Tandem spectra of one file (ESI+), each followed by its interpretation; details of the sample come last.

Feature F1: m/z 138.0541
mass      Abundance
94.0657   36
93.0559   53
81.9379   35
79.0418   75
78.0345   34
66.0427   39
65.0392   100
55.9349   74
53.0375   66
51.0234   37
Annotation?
Composition C7H8NO2+; not identified further. Confidence 1.00. Eluted at 8 s.
Peaks:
- m/z 94.0657 C6H8N+ (CO2 lost)
- m/z 78.0345 C5H4N+ (C2H4O2 lost)
- m/z 65.0392 C5H5+ (C2H3NO2 lost)
- m/z 53.0375 C4H5+ (C3H3NO2 lost)
- m/z 51.0234 C4H3+ (C3H5NO2 lost)

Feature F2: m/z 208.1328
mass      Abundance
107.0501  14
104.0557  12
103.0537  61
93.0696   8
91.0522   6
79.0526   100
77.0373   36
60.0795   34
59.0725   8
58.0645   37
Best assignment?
Putatively Phenylalanine betaine (C12H17NO2, [M+H]+): C[N+](C)(C)C(Cc1ccccc1)C(=O)[O-]. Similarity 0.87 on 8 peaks. Eluted at 36 s.
Peaks:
- m/z 107.0501 C7H7O+ (C5H11NO lost)
- m/z 103.0537 C8H7+ (C4H11NO2 lost)
- m/z 77.0373 C6H5+ phenyl
- m/z 60.0795 C3H10N+ protonated trimethylamine
- m/z 58.0645 C3H8N+ (C9H10O2 lost)

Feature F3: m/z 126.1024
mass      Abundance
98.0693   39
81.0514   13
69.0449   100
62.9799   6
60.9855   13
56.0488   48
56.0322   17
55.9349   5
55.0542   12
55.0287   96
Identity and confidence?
Likely formula C6H11N3 ([M+H]+, ion C6H12N3+). Confidence 0.97. Eluted at 22 s.
Peaks:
- m/z 69.0449 C3H5N2+ (C3H7N lost)
- m/z 56.0488 C3H6N+ (C3H6N2 lost)
- m/z 55.0542 C4H7+ (C2H5N3 lost)
- m/z 55.0287 C2H3N2+ (C4H9N lost)
Possible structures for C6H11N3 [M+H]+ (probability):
- 1,2,3,5,6,7-hexahydroimidazo[1,2-a]pyrimidine, C1CN=C2NCCN2C1, p=0.08
- 1,4-diazepane-1-carbonitrile, N#CN1CCCNCC1, p=0.04
- other, p=0.88

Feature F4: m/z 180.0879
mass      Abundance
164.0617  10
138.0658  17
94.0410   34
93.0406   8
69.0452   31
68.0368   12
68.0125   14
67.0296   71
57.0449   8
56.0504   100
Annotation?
Composition C7H10N5O+; not identified further. Class: Imidazopyrimidines. Confidence 1.00. Eluted at 17 s.
Peaks:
- m/z 138.0658 C6H8N3O+ (CH2N2 lost)
- m/z 69.0452 C3H5N2+ (C4H5N3O lost)
- m/z 68.0125 C3H2NO+ (C4H8N4 lost)
- m/z 67.0296 C3H3N2+ (C4H7N3O lost)
- m/z 57.0449 C2H5N2+ (C5H5N3O lost)
- m/z 56.0504 C3H6N+ (C4H4N4O lost)
Possible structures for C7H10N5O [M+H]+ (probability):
- 2-amino-8,9-dimethyl-1,7-dihydropurin-9-ium-6-one, Cc1[nH]c2c(=O)[nH]c(N)nc2[n+]1C, p=0.33
- other, p=0.67

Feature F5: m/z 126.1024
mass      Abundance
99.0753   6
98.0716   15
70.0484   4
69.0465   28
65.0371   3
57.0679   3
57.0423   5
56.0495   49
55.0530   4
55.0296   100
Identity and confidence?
Likely formula C6H11N3 ([M+H]+, ion C6H12N3+). Confidence 0.98. Eluted at 15 s.
Peaks:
- m/z 98.0716 C4H8N3+ (C2H4 lost)
- m/z 56.0495 C3H6N+ (C3H6N2 lost)
- m/z 55.0530 C4H7+ (C2H5N3 lost)
- m/z 55.0296 C2H3N2+ (C4H9N lost)
Possible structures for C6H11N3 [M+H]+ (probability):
- 1,2,3,5,6,7-hexahydroimidazo[1,2-a]pyrimidine, C1CN=C2NCCN2C1, p=0.08
- 1,4-diazepane-1-carbonitrile, N#CN1CCCNCC1, p=0.04
- other, p=0.88

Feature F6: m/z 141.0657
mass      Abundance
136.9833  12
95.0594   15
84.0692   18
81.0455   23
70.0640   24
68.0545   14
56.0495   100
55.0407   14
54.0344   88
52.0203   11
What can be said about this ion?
Composition C6H9N2O2+; not identified further. Confidence 1.00. Eluted at 27 s.
Peaks:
- m/z 95.0594 C5H7N2+ (CH2O2 lost)
- m/z 81.0455 C4H5N2+ (C2H4O2 lost)
- m/z 70.0640 C4H8N+ (C2HNO2 lost)
- m/z 56.0495 C3H6N+ (C3H3NO2 lost)
- m/z 54.0344 C3H4N+ (C3H5NO2 lost)

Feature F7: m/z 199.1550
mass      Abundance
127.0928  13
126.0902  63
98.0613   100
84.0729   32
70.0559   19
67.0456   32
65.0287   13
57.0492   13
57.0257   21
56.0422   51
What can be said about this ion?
No confident match or formula. Eluted at 25 s.

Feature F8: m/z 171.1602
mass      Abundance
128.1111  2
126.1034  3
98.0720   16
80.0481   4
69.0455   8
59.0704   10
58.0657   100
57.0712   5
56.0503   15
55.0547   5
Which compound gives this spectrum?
Likely formula C8H18N4 ([M+H]+, ion C8H19N4+). Confidence 0.99. Eluted at 17 s.
Peaks:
- m/z 98.0720 C4H8N3+ (C4H11N lost)
- m/z 69.0455 C3H5N2+ (C5H14N2 lost)
- m/z 58.0657 C3H8N+ (C5H11N3 lost)
- m/z 57.0712 C4H9+ (C4H10N4 lost)
- m/z 56.0503 C3H6N+ (C5H13N3 lost)
- m/z 55.0547 C4H7+ (C4H12N4 lost)
Possible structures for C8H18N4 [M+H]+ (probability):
- CN(C)CCCNC1=NCCN1, p=0.30
- CN(C)CCCN1CCN=C1N (in silico), p=0.06
- other, p=0.64

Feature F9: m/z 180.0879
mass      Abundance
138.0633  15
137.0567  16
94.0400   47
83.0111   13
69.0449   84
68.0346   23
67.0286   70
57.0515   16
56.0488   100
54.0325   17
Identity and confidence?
Composition C7H10N5O+; not identified further. Class: Imidazopyrimidines. Confidence 1.00. Eluted at 20 s.
Peaks:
- m/z 94.0400 C4H4N3+ (C3H6N2O lost)
- m/z 69.0449 C3H5N2+ (C4H5N3O lost)
- m/z 67.0286 C3H3N2+ (C4H7N3O lost)
- m/z 56.0488 C3H6N+ (C4H4N4O lost)
- m/z 54.0325 C3H4N+ (C4H6N4O lost)
Possible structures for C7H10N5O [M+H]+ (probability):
- 2-amino-8,9-dimethyl-1,7-dihydropurin-9-ium-6-one, Cc1[nH]c2c(=O)[nH]c(N)nc2[n+]1C, p=0.33
- other, p=0.67

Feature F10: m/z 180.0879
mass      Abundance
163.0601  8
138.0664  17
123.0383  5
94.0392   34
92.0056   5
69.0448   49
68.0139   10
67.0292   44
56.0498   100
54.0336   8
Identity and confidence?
Composition C7H10N5O+; not identified further. Class: Imidazopyrimidines. Confidence 1.00. Eluted at 19 s.
Peaks:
- m/z 163.0601 C7H7N4O+ (NH3 lost)
- m/z 138.0664 C6H8N3O+ (CH2N2 lost)
- m/z 94.0392 C4H4N3+ (C3H6N2O lost)
- m/z 69.0448 C3H5N2+ (C4H5N3O lost)
- m/z 68.0139 C3H2NO+ (C4H8N4 lost)
- m/z 67.0292 C3H3N2+ (C4H7N3O lost)
- m/z 56.0498 C3H6N+ (C4H4N4O lost)
- m/z 54.0336 C3H4N+ (C4H6N4O lost)
Possible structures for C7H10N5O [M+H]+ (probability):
- 2-amino-8,9-dimethyl-1,7-dihydropurin-9-ium-6-one, Cc1[nH]c2c(=O)[nH]c(N)nc2[n+]1C, p=0.33
- other, p=0.67

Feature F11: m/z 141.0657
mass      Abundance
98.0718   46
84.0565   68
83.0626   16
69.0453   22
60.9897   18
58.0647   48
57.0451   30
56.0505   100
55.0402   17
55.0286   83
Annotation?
Likely formula C6H8N2O2 ([M+H]+, ion C6H9N2O2+). Confidence 0.92. Eluted at 30 s.
Peaks:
- m/z 69.0453 C3H5N2+ (C3H4O2 lost)
- m/z 58.0647 C3H8N+ (C3HNO2 lost)
- m/z 57.0451 C2H5N2+ (C4H4O2 lost)
- m/z 56.0505 C3H6N+ (C3H3NO2 lost)
- m/z 55.0286 C2H3N2+ (C4H6O2 lost)

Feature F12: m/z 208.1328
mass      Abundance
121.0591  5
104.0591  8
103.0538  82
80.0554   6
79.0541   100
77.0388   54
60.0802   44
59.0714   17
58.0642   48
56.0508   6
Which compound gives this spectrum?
C12H17NO2, seen as [M+H]+. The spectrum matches Phenylalanine betaine, C[N+](C)(C)C(Cc1ccccc1)C(=O)[O-] (MSI level 2). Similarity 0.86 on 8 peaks. Eluted at 35 s.
Peaks:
- m/z 103.0538 C8H7+ (C4H11NO2 lost)
- m/z 79.0541 C6H7+ (*c1ccccc1)
- m/z 77.0388 C6H5+ phenyl
- m/z 60.0802 C3H10N+ protonated trimethylamine
- m/z 58.0642 C3H8N+ (C9H10O2 lost)

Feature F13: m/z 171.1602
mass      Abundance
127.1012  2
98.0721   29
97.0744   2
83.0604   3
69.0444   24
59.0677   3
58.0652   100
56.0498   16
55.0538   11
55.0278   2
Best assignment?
Likely formula C8H18N4 ([M+H]+, ion C8H19N4+). Confidence 0.99. Eluted at 18 s.
Peaks:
- m/z 98.0721 C4H8N3+ (C4H11N lost)
- m/z 69.0444 C3H5N2+ (C5H14N2 lost)
- m/z 58.0652 C3H8N+ (C5H11N3 lost)
- m/z 56.0498 C3H6N+ (C5H13N3 lost)
- m/z 55.0538 C4H7+ (C4H12N4 lost)
Possible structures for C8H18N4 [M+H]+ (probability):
- CN(C)CCCNC1=NCCN1, p=0.30
- CN(C)CCCN1CCN=C1N (in silico), p=0.06
- other, p=0.64

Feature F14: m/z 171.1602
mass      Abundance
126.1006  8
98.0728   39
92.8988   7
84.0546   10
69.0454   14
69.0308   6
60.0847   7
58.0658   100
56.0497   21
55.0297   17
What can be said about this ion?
Likely formula C8H18N4 ([M+H]+, ion C8H19N4+). Confidence 0.96. Eluted at 31 s.
Peaks:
- m/z 84.0546 C3H6N3+ (C5H13N lost)
- m/z 69.0454 C3H5N2+ (C5H14N2 lost)
- m/z 58.0658 C3H8N+ (C5H11N3 lost)
- m/z 56.0497 C3H6N+ (C5H13N3 lost)
- m/z 55.0297 C2H3N2+ (C6H16N2 lost)
Possible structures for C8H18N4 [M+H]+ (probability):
- CN(C)CCCNC1=NCCN1, p=0.30
- CN(C)CCCN1CCN=C1N (in silico), p=0.06
- other, p=0.64

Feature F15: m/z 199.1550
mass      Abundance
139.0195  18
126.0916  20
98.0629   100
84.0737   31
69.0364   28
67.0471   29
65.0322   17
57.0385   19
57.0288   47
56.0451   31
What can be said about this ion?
No confident match or formula. Eluted at 25 s.

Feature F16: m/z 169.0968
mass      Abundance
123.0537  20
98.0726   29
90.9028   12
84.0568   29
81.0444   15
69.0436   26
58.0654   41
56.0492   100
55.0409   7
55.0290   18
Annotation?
Likely formula C8H12N2O2 ([M+H]+, ion C8H13N2O2+). Class: Azoles. Confidence 0.95. Eluted at 28 s.
Peaks:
- m/z 123.0537 C6H7N2O+ (C2H6O lost)
- m/z 81.0444 C4H5N2+ (C4H8O2 lost)
- m/z 69.0436 C3H5N2+ (C5H8O2 lost)
- m/z 58.0654 C3H8N+ (C5H5NO2 lost)
- m/z 56.0492 C3H6N+ (C5H7NO2 lost)
- m/z 55.0290 C2H3N2+ (C6H10O2 lost)
Possible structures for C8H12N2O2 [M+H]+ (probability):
- ethyl 1,5-dimethylpyrazole-4-carboxylate, CCOC(=O)c1cnn(C)c1C, p=0.31
- CCOC(=O)c1c(C)n[nH]c1C, p=0.06
- other, p=0.63

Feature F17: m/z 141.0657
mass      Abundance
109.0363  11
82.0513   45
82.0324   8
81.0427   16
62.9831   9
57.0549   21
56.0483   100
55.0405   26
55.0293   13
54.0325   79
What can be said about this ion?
Composition C6H9N2O2+; not identified further. Confidence 1.00. Eluted at 27 s.
Peaks:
- m/z 56.0483 C3H6N+ (C3H3NO2 lost)
- m/z 55.0293 C2H3N2+ (C4H6O2 lost)
- m/z 54.0325 C3H4N+ (C3H5NO2 lost)

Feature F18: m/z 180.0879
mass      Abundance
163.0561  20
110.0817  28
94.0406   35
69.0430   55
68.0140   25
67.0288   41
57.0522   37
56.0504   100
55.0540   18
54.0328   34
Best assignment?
Likely formula C7H9N5O ([M+H]+, ion C7H10N5O+). Confidence 0.96. Eluted at 21 s.
Peaks:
- m/z 94.0406 C4H4N3+ (C3H6N2O lost)
- m/z 68.0140 C3H2NO+ (C4H8N4 lost)
- m/z 67.0288 C3H3N2+ (C4H7N3O lost)
- m/z 56.0504 C3H6N+ (C4H4N4O lost)
- m/z 55.0540 C4H7+ (C3H3N5O lost)
- m/z 54.0328 C3H4N+ (C4H6N4O lost)
Possible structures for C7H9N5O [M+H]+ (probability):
- 2-amino-8-methyl-3,7-dihydropteridin-4-one, CN1CC=Nc2c1nc(N)[nH]c2=O, p=0.14
- 3,5-methylguanine, Cn1cnc2c(=O)nc(N)n(C)c21, p=0.06
- 2-amino-6-methyl-7,8-dihydro-3H-pteridin-4-one, CC1=Nc2c(nc(N)[nH]c2=O)NC1, p=0.04
- 6-methoxy-7-methylpurin-2-amine, COc1nc(N)nc2ncn(C)c12, p=0.03
- other, p=0.73

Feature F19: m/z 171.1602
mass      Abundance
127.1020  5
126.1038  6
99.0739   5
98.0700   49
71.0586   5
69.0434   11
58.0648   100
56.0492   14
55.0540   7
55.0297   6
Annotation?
Likely formula C8H18N4 ([M+H]+, ion C8H19N4+). Confidence 0.98. Eluted at 20 s.
Peaks:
- m/z 126.1038 C6H12N3+ (C2H7N lost)
- m/z 98.0700 C4H8N3+ (C4H11N lost)
- m/z 69.0434 C3H5N2+ (C5H14N2 lost)
- m/z 58.0648 C3H8N+ (C5H11N3 lost)
- m/z 56.0492 C3H6N+ (C5H13N3 lost)
- m/z 55.0540 C4H7+ (C4H12N4 lost)
- m/z 55.0297 C2H3N2+ (C6H16N2 lost)
Possible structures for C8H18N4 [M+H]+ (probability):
- CN(C)CCCNC1=NCCN1, p=0.30
- CN(C)CCCN1CCN=C1N (in silico), p=0.06
- other, p=0.64

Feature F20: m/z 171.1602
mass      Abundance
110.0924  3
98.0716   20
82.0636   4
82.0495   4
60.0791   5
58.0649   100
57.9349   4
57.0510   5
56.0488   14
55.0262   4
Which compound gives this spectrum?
Likely formula C8H18N4 ([M+H]+, ion C8H19N4+). Confidence 0.97. Eluted at 20 s.
Peaks:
- m/z 98.0716 C4H8N3+ (C4H11N lost)
- m/z 58.0649 C3H8N+ (C5H11N3 lost)
- m/z 56.0488 C3H6N+ (C5H13N3 lost)
Possible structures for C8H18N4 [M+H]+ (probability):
- CN(C)CCCNC1=NCCN1, p=0.30
- CN(C)CCCN1CCN=C1N (in silico), p=0.06
- other, p=0.64

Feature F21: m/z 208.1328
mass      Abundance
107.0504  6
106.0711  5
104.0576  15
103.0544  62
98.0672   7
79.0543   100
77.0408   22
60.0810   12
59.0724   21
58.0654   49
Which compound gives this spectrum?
C12H17NO2, [M+H]+: Phenylalanine betaine or an isomer (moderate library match). C[N+](C)(C)C(Cc1ccccc1)C(=O)[O-]. Belongs to Organic acids and derivatives > Carboxylic acids and derivatives. Eluted at 34 s.
Peaks:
- m/z 107.0504 C7H7O+ (C5H11NO lost)
- m/z 103.0544 C8H7+ (C4H11NO2 lost)
- m/z 79.0543 C6H7+ (C6H11NO2 lost)
- m/z 60.0810 C3H10N+ (C9H8O2 lost)
- m/z 58.0654 C3H8N+ (C9H10O2 lost)

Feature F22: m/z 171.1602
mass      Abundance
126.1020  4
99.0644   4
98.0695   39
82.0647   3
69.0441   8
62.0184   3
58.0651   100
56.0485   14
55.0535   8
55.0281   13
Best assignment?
Likely formula C8H18N4 ([M+H]+, ion C8H19N4+). Confidence 0.99. Eluted at 20 s.
Peaks:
- m/z 69.0441 C3H5N2+ (C5H14N2 lost)
- m/z 58.0651 C3H8N+ (C5H11N3 lost)
- m/z 56.0485 C3H6N+ (C5H13N3 lost)
- m/z 55.0535 C4H7+ (C4H12N4 lost)
- m/z 55.0281 C2H3N2+ (C6H16N2 lost)
Possible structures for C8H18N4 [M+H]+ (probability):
- CN(C)CCCNC1=NCCN1, p=0.30
- CN(C)CCCN1CCN=C1N (in silico), p=0.06
- other, p=0.64

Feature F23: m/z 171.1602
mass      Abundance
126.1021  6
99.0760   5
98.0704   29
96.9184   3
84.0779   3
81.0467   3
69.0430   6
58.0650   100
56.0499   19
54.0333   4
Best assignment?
Likely formula C8H18N4 ([M+H]+, ion C8H19N4+). Confidence 0.98. Eluted at 19 s.
Peaks:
- m/z 126.1021 C6H12N3+ (C2H7N lost)
- m/z 98.0704 C4H8N3+ (C4H11N lost)
- m/z 58.0650 C3H8N+ (C5H11N3 lost)
- m/z 56.0499 C3H6N+ (C5H13N3 lost)
Possible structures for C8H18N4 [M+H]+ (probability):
- CN(C)CCCNC1=NCCN1, p=0.30
- CN(C)CCCN1CCN=C1N (in silico), p=0.06
- other, p=0.64

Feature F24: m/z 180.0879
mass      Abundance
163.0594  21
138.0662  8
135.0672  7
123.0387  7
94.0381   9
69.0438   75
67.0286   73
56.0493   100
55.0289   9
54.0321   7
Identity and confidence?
Composition C7H10N5O+; not identified further. Class: Imidazopyrimidines. Confidence 1.00. Eluted at 19 s.
Peaks:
- m/z 138.0662 C6H8N3O+ (CH2N2 lost)
- m/z 135.0672 C6H7N4+ (CH3NO lost)
- m/z 69.0438 C3H5N2+ (C4H5N3O lost)
- m/z 67.0286 C3H3N2+ (C4H7N3O lost)
- m/z 56.0493 C3H6N+ (C4H4N4O lost)
- m/z 55.0289 C2H3N2+ (C5H7N3O lost)
Possible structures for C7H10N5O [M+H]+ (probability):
- 2-amino-8,9-dimethyl-1,7-dihydropurin-9-ium-6-one, Cc1[nH]c2c(=O)[nH]c(N)nc2[n+]1C, p=0.33
- other, p=0.67

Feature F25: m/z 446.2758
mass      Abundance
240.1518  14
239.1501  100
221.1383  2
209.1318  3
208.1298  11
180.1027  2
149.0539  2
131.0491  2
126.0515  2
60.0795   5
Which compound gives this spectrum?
No confident match or formula. Eluted at 36 s.

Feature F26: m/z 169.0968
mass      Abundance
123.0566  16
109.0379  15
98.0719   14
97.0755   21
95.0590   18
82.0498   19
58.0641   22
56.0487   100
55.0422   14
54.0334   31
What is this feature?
Likely formula C8H12N2O2 ([M+H]+, ion C8H13N2O2+). Class: Azoles. Confidence 0.96. Eluted at 27 s.
Peaks:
- m/z 123.0566 C6H7N2O+ (C2H6O lost)
- m/z 97.0755 C5H9N2+ (C3H4O2 lost)
- m/z 95.0590 C5H7N2+ (C3H6O2 lost)
- m/z 58.0641 C3H8N+ (C5H5NO2 lost)
- m/z 56.0487 C3H6N+ (C5H7NO2 lost)
- m/z 54.0334 C3H4N+ (C5H9NO2 lost)
Possible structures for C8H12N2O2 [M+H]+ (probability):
- ethyl 1,5-dimethylpyrazole-4-carboxylate, CCOC(=O)c1cnn(C)c1C, p=0.31
- CCOC(=O)c1c(C)n[nH]c1C, p=0.06
- other, p=0.63

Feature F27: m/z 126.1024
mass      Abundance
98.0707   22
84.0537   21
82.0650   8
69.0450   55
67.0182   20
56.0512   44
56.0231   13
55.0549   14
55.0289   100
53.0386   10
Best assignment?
Likely formula C6H11N3 ([M+H]+, ion C6H12N3+). Confidence 0.95. Eluted at 22 s.
Peaks:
- m/z 98.0707 C4H8N3+ (C2H4 lost)
- m/z 82.0650 C5H8N+ (CH4N2 lost)
- m/z 69.0450 C3H5N2+ (C3H7N lost)
- m/z 55.0549 C4H7+ (C2H5N3 lost)
- m/z 55.0289 C2H3N2+ (C4H9N lost)
- m/z 53.0386 C4H5+ (C2H7N3 lost)
Possible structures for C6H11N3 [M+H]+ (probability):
- 1,2,3,5,6,7-hexahydroimidazo[1,2-a]pyrimidine, C1CN=C2NCCN2C1, p=0.08
- 1,4-diazepane-1-carbonitrile, N#CN1CCCNCC1, p=0.04
- other, p=0.88

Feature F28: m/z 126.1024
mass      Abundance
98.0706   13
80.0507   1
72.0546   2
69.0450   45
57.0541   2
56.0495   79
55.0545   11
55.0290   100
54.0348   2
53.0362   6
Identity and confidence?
Likely formula C6H11N3 ([M+H]+, ion C6H12N3+). Confidence 0.98. Eluted at 15 s.
Peaks:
- m/z 98.0706 C4H8N3+ (C2H4 lost)
- m/z 69.0450 C3H5N2+ (C3H7N lost)
- m/z 56.0495 C3H6N+ (C3H6N2 lost)
- m/z 55.0545 C4H7+ (C2H5N3 lost)
- m/z 55.0290 C2H3N2+ (C4H9N lost)
Possible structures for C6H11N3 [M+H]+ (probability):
- 1,2,3,5,6,7-hexahydroimidazo[1,2-a]pyrimidine, C1CN=C2NCCN2C1, p=0.08
- 1,4-diazepane-1-carbonitrile, N#CN1CCCNCC1, p=0.04
- other, p=0.88

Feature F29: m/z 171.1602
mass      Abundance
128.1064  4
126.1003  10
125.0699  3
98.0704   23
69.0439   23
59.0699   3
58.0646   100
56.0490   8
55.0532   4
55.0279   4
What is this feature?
Likely formula C8H18N4 ([M+H]+, ion C8H19N4+). Confidence 0.99. Eluted at 18 s.
Peaks:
- m/z 98.0704 C4H8N3+ (C4H11N lost)
- m/z 69.0439 C3H5N2+ (C5H14N2 lost)
- m/z 58.0646 C3H8N+ (C5H11N3 lost)
- m/z 56.0490 C3H6N+ (C5H13N3 lost)
- m/z 55.0279 C2H3N2+ (C6H16N2 lost)
Possible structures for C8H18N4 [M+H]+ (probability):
- CN(C)CCCNC1=NCCN1, p=0.30
- CN(C)CCCN1CCN=C1N (in silico), p=0.06
- other, p=0.64

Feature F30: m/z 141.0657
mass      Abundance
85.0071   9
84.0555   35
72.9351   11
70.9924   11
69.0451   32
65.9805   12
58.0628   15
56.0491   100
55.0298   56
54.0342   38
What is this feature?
Likely formula C6H8N2O2 ([M+H]+, ion C6H9N2O2+). Confidence 0.92. Eluted at 30 s.
Peaks:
- m/z 69.0451 C3H5N2+ (C3H4O2 lost)
- m/z 56.0491 C3H6N+ (C3H3NO2 lost)
- m/z 55.0298 C2H3N2+ (C4H6O2 lost)
- m/z 54.0342 C3H4N+ (C3H5NO2 lost)
Possible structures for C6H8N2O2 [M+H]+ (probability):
- 1,3-dimethyluracil, Cn1ccc(=O)n(C)c1=O, p=0.19
- 3-Methyl-thymine, Cc1cnc(O)n(C)c1=O, p=0.03
- other, p=0.78

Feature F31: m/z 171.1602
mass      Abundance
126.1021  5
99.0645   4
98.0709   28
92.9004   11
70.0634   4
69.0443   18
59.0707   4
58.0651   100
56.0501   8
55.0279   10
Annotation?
Likely formula C8H18N4 ([M+H]+, ion C8H19N4+). Confidence 0.97. Eluted at 21 s.
Peaks:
- m/z 126.1021 C6H12N3+ (C2H7N lost)
- m/z 98.0709 C4H8N3+ (C4H11N lost)
- m/z 69.0443 C3H5N2+ (C5H14N2 lost)
- m/z 58.0651 C3H8N+ (C5H11N3 lost)
- m/z 56.0501 C3H6N+ (C5H13N3 lost)
- m/z 55.0279 C2H3N2+ (C6H16N2 lost)
Possible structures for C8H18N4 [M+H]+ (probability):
- CN(C)CCCNC1=NCCN1, p=0.30
- CN(C)CCCN1CCN=C1N (in silico), p=0.06
- other, p=0.64

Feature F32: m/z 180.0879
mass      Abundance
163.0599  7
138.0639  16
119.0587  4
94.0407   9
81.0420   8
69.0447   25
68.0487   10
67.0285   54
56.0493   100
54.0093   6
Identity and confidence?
Composition C7H10N5O+; not identified further. Class: Imidazopyrimidines. Confidence 1.00. Eluted at 20 s.
Peaks:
- m/z 163.0599 C7H7N4O+ (NH3 lost)
- m/z 94.0407 C4H4N3+ (C3H6N2O lost)
- m/z 69.0447 C3H5N2+ (C4H5N3O lost)
- m/z 68.0487 C4H6N+ (C3H4N4O lost)
- m/z 67.0285 C3H3N2+ (C4H7N3O lost)
- m/z 56.0493 C3H6N+ (C4H4N4O lost)
Possible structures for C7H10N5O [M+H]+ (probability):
- 2-amino-8,9-dimethyl-1,7-dihydropurin-9-ium-6-one, Cc1[nH]c2c(=O)[nH]c(N)nc2[n+]1C, p=0.33
- other, p=0.67

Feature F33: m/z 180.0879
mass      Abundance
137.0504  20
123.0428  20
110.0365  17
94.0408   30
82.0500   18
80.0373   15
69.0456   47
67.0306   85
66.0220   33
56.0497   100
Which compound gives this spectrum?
Composition C7H10N5O+; not identified further. Confidence 0.99. Eluted at 23 s.
Peaks:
- m/z 94.0408 C4H4N3+ (C3H6N2O lost)
- m/z 69.0456 C3H5N2+ (C4H5N3O lost)
- m/z 56.0497 C3H6N+ (C4H4N4O lost)
Possible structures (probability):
- 2-amino-8,9-dimethyl-1,7-dihydropurin-9-ium-6-one, Cc1[nH]c2c(=O)[nH]c(N)nc2[n+]1C as [M+H]+, p=0.42
- 5-amino-1,3-dimethyl-6H-pyrazolo[4,5-d]pyrimidin-7-one, Cc1nn(C)c2c(=O)[nH]c(N)nc12 as [M+H]+, p=0.05
- Cc1nc2n[nH]c(N)c2c(=O)n1C as [M+H]+ (in silico), p=0.03
- other, p=0.50

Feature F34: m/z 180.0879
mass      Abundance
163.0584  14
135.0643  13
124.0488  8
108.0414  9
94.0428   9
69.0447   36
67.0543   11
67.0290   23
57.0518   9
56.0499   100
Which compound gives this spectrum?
Likely formula C7H9N5O ([M+H]+, ion C7H10N5O+). Confidence 0.97. Eluted at 20 s.
Peaks:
- m/z 69.0447 C3H5N2+ (C4H5N3O lost)
- m/z 67.0290 C3H3N2+ (C4H7N3O lost)
- m/z 56.0499 C3H6N+ (C4H4N4O lost)

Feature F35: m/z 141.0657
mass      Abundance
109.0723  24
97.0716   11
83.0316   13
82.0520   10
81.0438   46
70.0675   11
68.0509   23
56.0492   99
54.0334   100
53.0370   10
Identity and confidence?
Composition C6H9N2O2+; not identified further. Confidence 1.00. Eluted at 20 s.
Peaks:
- m/z 81.0438 C4H5N2+ (C2H4O2 lost)
- m/z 68.0509 C4H6N+ (C2H3NO2 lost)
- m/z 56.0492 C3H6N+ (C3H3NO2 lost)
- m/z 54.0334 C3H4N+ (C3H5NO2 lost)
- m/z 53.0370 C4H5+ (C2H4N2O2 lost)

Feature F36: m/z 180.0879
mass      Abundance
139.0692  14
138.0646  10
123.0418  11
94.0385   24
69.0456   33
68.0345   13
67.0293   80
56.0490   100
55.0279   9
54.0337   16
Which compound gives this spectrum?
Composition C7H10N5O+; not identified further. Confidence 1.00. Eluted at 21 s.
Peaks:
- m/z 138.0646 C6H8N3O+ (CH2N2 lost)
- m/z 94.0385 C4H4N3+ (C3H6N2O lost)
- m/z 69.0456 C3H5N2+ (C4H5N3O lost)
- m/z 67.0293 C3H3N2+ (C4H7N3O lost)
- m/z 56.0490 C3H6N+ (C4H4N4O lost)
- m/z 55.0279 C2H3N2+ (C5H7N3O lost)
- m/z 54.0337 C3H4N+ (C4H6N4O lost)
Possible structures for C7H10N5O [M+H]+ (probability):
- 2-amino-8,9-dimethyl-1,7-dihydropurin-9-ium-6-one, Cc1[nH]c2c(=O)[nH]c(N)nc2[n+]1C, p=0.33
- other, p=0.67

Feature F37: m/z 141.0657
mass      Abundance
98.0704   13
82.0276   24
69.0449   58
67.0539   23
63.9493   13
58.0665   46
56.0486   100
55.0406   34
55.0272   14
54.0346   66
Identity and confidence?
Likely formula C6H8N2O2 ([M+H]+, ion C6H9N2O2+). Confidence 0.95. Eluted at 21 s.
Peaks:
- m/z 82.0276 C4H4NO+ (C2H5NO lost)
- m/z 69.0449 C3H5N2+ (C3H4O2 lost)
- m/z 67.0539 C5H7+ (CH2N2O2 lost)
- m/z 58.0665 C3H8N+ (C3HNO2 lost)
- m/z 56.0486 C3H6N+ (C3H3NO2 lost)
- m/z 54.0346 C3H4N+ (C3H5NO2 lost)
Possible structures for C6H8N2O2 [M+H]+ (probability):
- 1,3-dimethyluracil, Cn1ccc(=O)n(C)c1=O, p=0.43
- 4,5,6,7-tetrahydro-[1,2]oxazolo[4,5-b]pyridin-3-one, O=c1[nH]oc2c1NCCC2, p=0.04
- other, p=0.53

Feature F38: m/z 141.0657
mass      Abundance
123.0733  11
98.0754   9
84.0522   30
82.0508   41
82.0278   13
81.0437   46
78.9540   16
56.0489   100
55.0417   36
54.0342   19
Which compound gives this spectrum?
Likely formula C6H8N2O2 ([M+H]+, ion C6H9N2O2+). Confidence 0.98. Eluted at 20 s.
Peaks:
- m/z 82.0278 C4H4NO+ (C2H5NO lost)
- m/z 81.0437 C4H5N2+ (C2H4O2 lost)
- m/z 56.0489 C3H6N+ (C3H3NO2 lost)
- m/z 54.0342 C3H4N+ (C3H5NO2 lost)
Possible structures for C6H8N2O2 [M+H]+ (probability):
- 1,3-dimethyluracil, Cn1ccc(=O)n(C)c1=O, p=0.19
- other, p=0.81

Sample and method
Source given for the study: Marine sponges, algae and tunicates
Study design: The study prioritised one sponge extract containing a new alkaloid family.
Method: UPLC-QTOF MS/MS, Agilent 6545
Extract: n-BuOH partition of EtOH extract
Material: marine sponge n-BuOH extract
Title: Marine Specimens Lab
Accession: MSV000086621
